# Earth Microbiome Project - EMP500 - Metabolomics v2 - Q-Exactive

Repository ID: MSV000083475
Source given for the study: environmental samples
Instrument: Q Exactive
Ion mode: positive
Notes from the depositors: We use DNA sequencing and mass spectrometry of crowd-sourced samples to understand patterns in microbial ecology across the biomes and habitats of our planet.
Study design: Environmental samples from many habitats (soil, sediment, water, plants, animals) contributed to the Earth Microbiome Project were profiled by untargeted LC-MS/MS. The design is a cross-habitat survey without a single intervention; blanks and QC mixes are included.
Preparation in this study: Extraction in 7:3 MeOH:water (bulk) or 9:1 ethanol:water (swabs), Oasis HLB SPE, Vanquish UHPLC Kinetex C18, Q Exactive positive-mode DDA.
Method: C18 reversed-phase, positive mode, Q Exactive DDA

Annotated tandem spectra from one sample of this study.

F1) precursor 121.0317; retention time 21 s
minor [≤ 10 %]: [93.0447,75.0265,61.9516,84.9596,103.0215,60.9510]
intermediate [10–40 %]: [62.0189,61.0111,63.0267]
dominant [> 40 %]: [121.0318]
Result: C4H9O2S+; most likely C4H8O2S as [M+H]+. No structure assigned. Class: Carboxylic acids and derivatives. (p = 0.95).
Peaks:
m/z 61.0111 C2H5S+ (loss of C2H4O2)
m/z 63.0267 C2H7S+ (loss of C2H2O2)
m/z 75.0265 C3H7S+ (loss of CH2O2)
m/z 103.0215 C4H7OS+ (loss of H2O)
m/z 121.0318 precursor

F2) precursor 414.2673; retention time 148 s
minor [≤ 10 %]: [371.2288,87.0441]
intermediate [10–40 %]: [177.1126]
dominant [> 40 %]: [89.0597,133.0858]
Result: Composition C18H40NO9+; not identified further. (p = 0.99).
Peaks:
m/z 89.0597 C4H9O2+
m/z 133.0858 C6H13O3+
m/z 177.1126 C8H17O4+
m/z 371.2288 C16H35O9+ (loss of C2H5N)
Chance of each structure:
C=COCCOCCOCCOCCOCCOCCOCCOCCO as [M+NH4]+, p=0.45
NCCOCCOCCOCCOCCOCCOCCOCCOCCO as [M+H]+, p=0.21
CCCC(=O)OCCOCCOCCOCCOCCOCCOCCO as [M+NH4]+, p=0.04
something else, p=0.30

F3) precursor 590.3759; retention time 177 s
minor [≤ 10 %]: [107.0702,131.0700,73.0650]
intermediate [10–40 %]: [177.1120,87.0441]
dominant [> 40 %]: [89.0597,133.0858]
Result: C26H56NO13+; most likely C26H52O13 as [M+NH4]+. No structure assigned. (p = 0.95).
Peaks:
m/z 87.0441 C4H7O2+
m/z 89.0597 C4H9O2+
m/z 133.0858 C6H13O3+
m/z 177.1120 C8H17O4+
Chance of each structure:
CC(C)(C)OC(=O)COCCOCCOCCOCCOCCOCCOCCOCCOCCOCCO as [M+NH4]+, p=0.19
NCCOCCOCCOCCOCCOCCOCCOCCOCCOCCOCCOCCOCCO as [M+H]+, p=0.07
CCOCCOCCOCCOCCOCCOCCOCCOCCOCCOCCOCCC(=O)OC as [M+NH4]+, p=0.05
OCCOCCOCCOCCOCCOCCNCCOCCOCCOCCOCCOCCOCCO as [M+H]+, p=0.04
C1COCCOCCOCCOCCOCCOCCOCCOCCOCCOCCOCCOCCO1 as [M+NH4]+, p=0.04
something else, p=0.61

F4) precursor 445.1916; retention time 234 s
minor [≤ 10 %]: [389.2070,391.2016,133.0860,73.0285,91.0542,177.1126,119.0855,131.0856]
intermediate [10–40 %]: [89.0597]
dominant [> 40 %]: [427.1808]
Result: Formula only (level 4): C17H32O13, [M+H]+.
Peaks:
m/z 73.0285 C3H5O2+
m/z 89.0597 C4H9O2+
m/z 91.0542 C7H7+
m/z 133.0860 C6H13O3+
m/z 177.1126 C8H17O4+
m/z 427.1808 C17H31O12+ (loss of H2O)

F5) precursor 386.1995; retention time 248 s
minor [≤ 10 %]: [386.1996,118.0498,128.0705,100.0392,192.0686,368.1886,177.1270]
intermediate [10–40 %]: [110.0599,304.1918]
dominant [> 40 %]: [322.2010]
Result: Level 4: C19H31NO5S | [M+H]+.
Peaks:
m/z 100.0392 C4H6NO2+
m/z 110.0599 C6H8NO+
m/z 118.0498 C4H8NO3+
m/z 128.0705 C6H10NO2+
m/z 177.1270 C12H17O+
m/z 192.0686 C7H14NO3S+
m/z 304.1918 C18H26NO3+ (loss of CH6O2S)
m/z 322.2010 C18H28NO4+ (loss of CH4OS)
m/z 368.1886 C19H30NO4S+ (loss of H2O)
m/z 386.1996 precursor

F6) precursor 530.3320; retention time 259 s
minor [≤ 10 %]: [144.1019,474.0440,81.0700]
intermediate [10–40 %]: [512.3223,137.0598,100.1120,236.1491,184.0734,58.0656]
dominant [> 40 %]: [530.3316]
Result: Formula only (level 4): C27H47NO9, [M+H]+.
Peaks:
m/z 58.0656 C3H8N+
m/z 81.0700 C6H9+
m/z 100.1120 C6H14N+
m/z 137.0598 C8H9O2+
m/z 144.1019 C7H14NO2+
m/z 184.0734 C9H12O4+•
m/z 236.1491 C10H22NO5+
m/z 512.3223 C27H46NO8+ (loss of H2O)
m/z 530.3316 precursor

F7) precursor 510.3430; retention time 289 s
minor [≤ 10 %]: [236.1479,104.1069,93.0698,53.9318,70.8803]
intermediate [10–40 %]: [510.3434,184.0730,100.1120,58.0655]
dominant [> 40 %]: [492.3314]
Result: C28H48NO7+ fits the precursor and fragments; [M+H]+ of C28H47NO7. Structure not assigned.
Peaks:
m/z 58.0655 C3H8N+
m/z 93.0698 C7H9+
m/z 100.1120 C6H14N+
m/z 104.1069 C5H14NO+
m/z 184.0730 C9H12O4+•
m/z 492.3314 C28H46NO6+ (loss of H2O)
m/z 510.3434 precursor

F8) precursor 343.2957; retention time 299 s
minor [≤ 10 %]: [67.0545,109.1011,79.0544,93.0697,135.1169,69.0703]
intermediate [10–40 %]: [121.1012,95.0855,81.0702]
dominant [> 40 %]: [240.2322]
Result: Composition C19H39N2O3+; not identified further. Class: Carboxylic acids and derivatives. (p = 1.00).
Peaks:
m/z 67.0545 C5H7+
m/z 69.0703 C5H9+
m/z 79.0544 C6H7+
m/z 81.0702 C6H9+
m/z 93.0697 C7H9+
m/z 95.0855 C7H11+
m/z 109.1011 C8H13+
m/z 121.1012 C9H13+
m/z 135.1169 C10H15+
m/z 240.2322 C15H30NO+

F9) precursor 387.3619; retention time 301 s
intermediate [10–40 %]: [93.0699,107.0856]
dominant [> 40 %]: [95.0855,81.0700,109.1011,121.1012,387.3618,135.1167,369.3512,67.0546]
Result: Composition C27H47O+; not identified further. Class: Steroids and steroid derivatives. (p = 1.00).
Peaks:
m/z 67.0546 C5H7+
m/z 81.0700 C6H9+
m/z 93.0699 C7H9+
m/z 95.0855 C7H11+
m/z 107.0856 C8H11+
m/z 109.1011 C8H13+
m/z 121.1012 C9H13+
m/z 135.1167 C10H15+
m/z 369.3512 C27H45+ (loss of H2O)
m/z 387.3618 precursor

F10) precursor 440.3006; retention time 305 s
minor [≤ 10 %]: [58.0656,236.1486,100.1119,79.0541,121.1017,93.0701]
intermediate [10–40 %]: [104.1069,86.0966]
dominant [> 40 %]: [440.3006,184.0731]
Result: lyso-DGTS or lyso-DGTA betaine lipid; LDGTS 14:3; C24H41NO6; [M+H]+.
Peaks:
m/z 58.0656 C3H8N+
m/z 79.0541 C6H7+
m/z 93.0701 C7H9+
m/z 100.1119 C6H14N+
m/z 121.1017 C9H13+
m/z 236.1486 C10H22NO5+
m/z 440.3006 precursor

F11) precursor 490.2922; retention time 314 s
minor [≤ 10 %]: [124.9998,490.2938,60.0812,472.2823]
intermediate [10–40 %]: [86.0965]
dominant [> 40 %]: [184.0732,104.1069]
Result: Level 3: LPC 16:3 | C24H44NO7P | [M+H]+.
Peaks:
m/z 60.0812 C3H10N+
m/z 86.0965 C5H12N+
m/z 104.1069 C5H14NO+
m/z 124.9998 C2H6O4P+
m/z 184.0732 C5H15NO4P+
m/z 490.2938 precursor

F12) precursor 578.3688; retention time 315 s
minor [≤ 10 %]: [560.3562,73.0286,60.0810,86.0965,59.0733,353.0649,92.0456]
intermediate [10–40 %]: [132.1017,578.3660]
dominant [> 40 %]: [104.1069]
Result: Tentative composition C32H52NO8+. (p = 0.52).
Peaks:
m/z 60.0810 C3H10N+
m/z 73.0286 C3H5O2+
m/z 104.1069 C5H14NO+
m/z 132.1017 C6H14NO2+
m/z 560.3562 C32H50NO7+ (loss of H2O)
m/z 578.3660 precursor

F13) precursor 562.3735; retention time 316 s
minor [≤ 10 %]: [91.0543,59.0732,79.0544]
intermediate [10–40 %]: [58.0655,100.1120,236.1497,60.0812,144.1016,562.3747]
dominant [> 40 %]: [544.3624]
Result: Composition C32H52NO7+; not identified further. (p = 0.97).
Peaks:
m/z 58.0655 C3H8N+
m/z 60.0812 C3H10N+
m/z 79.0544 C6H7+
m/z 91.0543 C7H7+
m/z 100.1120 C6H14N+
m/z 144.1016 C7H14NO2+
m/z 236.1497 C10H22NO5+
m/z 544.3624 C32H50NO6+ (loss of H2O)
m/z 562.3747 precursor

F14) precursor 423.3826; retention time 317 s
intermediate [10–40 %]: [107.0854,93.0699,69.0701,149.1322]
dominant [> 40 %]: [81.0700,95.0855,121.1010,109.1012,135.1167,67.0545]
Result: Composition C27H51O3+; not identified further. (p = 0.99).
Peaks:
m/z 67.0545 C5H7+
m/z 69.0701 C5H9+
m/z 81.0700 C6H9+
m/z 93.0699 C7H9+
m/z 95.0855 C7H11+
m/z 107.0854 C8H11+
m/z 109.1012 C8H13+
m/z 121.1010 C9H13+
m/z 135.1167 C10H15+
m/z 149.1322 C11H17+

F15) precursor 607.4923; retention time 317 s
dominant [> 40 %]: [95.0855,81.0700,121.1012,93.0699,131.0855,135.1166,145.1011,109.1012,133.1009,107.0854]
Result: Formula C37H66O6 ([M+H]+), rings plus double bonds: 5. No structure assigned.
Peaks:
m/z 81.0700 C6H9+
m/z 93.0699 C7H9+
m/z 95.0855 C7H11+
m/z 107.0854 C8H11+
m/z 109.1012 C8H13+
m/z 121.1012 C9H13+
m/z 131.0855 C10H11+
m/z 133.1009 C10H13+
m/z 135.1166 C10H15+
m/z 145.1011 C11H13+

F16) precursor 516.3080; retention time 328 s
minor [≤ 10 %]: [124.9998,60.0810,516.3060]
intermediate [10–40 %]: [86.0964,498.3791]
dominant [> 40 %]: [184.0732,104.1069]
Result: lysophosphatidylcholine; LPC 18:4; C26H46NO7P; [M+H]+.
Peaks:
m/z 60.0810 C3H10N+
m/z 86.0964 C5H12N+
m/z 104.1069 C5H14NO+
m/z 124.9998 C2H6O4P+
m/z 184.0732 C5H15NO4P+
m/z 516.3060 precursor

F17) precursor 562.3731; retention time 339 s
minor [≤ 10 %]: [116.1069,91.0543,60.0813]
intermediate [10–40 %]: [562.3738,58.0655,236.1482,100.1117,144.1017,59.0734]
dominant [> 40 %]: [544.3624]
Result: Composition C32H52NO7+; not identified further. (p = 0.97).
Peaks:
m/z 58.0655 C3H8N+
m/z 60.0813 C3H10N+
m/z 91.0543 C7H7+
m/z 100.1117 C6H14N+
m/z 116.1069 C6H14NO+
m/z 144.1017 C7H14NO2+
m/z 236.1482 C10H22NO5+
m/z 544.3624 C32H50NO6+ (loss of H2O)
m/z 562.3738 precursor

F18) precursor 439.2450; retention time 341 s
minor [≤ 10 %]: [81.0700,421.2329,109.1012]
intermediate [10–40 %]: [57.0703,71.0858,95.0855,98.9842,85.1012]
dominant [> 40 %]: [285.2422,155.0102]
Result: Composition C20H40O8P+; not identified further. Class: Glycerophospholipids. (p = 0.97).
Peaks:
m/z 57.0703 C4H9+
m/z 71.0858 C5H11+
m/z 81.0700 C6H9+
m/z 85.1012 C6H13+
m/z 95.0855 C7H11+
m/z 98.9842 H4O4P+
m/z 109.1012 C8H13+
m/z 155.0102 C3H8O5P+
m/z 285.2422 C17H33O3+

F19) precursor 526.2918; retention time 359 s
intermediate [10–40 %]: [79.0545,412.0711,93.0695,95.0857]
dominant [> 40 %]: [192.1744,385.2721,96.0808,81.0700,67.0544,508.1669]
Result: lysophosphatidylethanolamine; LPE 22:6; C27H44NO7P; [M+H]+. Double-bond position and branching are not determined.
Peaks:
m/z 67.0544 C5H7+
m/z 79.0545 C6H7+
m/z 81.0700 C6H9+
m/z 93.0695 C7H9+
m/z 95.0857 C7H11+
m/z 96.0808 C6H10N+
m/z 192.1744 C13H22N+

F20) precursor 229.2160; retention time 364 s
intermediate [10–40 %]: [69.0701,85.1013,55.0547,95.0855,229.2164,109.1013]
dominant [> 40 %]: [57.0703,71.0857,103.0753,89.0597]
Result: [M+H]+ of C14H28O2. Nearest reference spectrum Myristic acid, CCCCCCCCCCCCCC(=O)O; the fit is partial, so an isomer is as likely. Shorthand FA 14:0. Could also be FA 14:0. Belongs to Lipids and lipid-like molecules / Fatty Acyls.
Peaks:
m/z 55.0547 C4H7+
m/z 57.0703 C4H9+
m/z 69.0701 C5H9+
m/z 71.0857 C5H11+
m/z 85.1013 C6H13+
m/z 95.0855 C7H11+
m/z 103.0753 C5H11O2+
m/z 229.2164 precursor
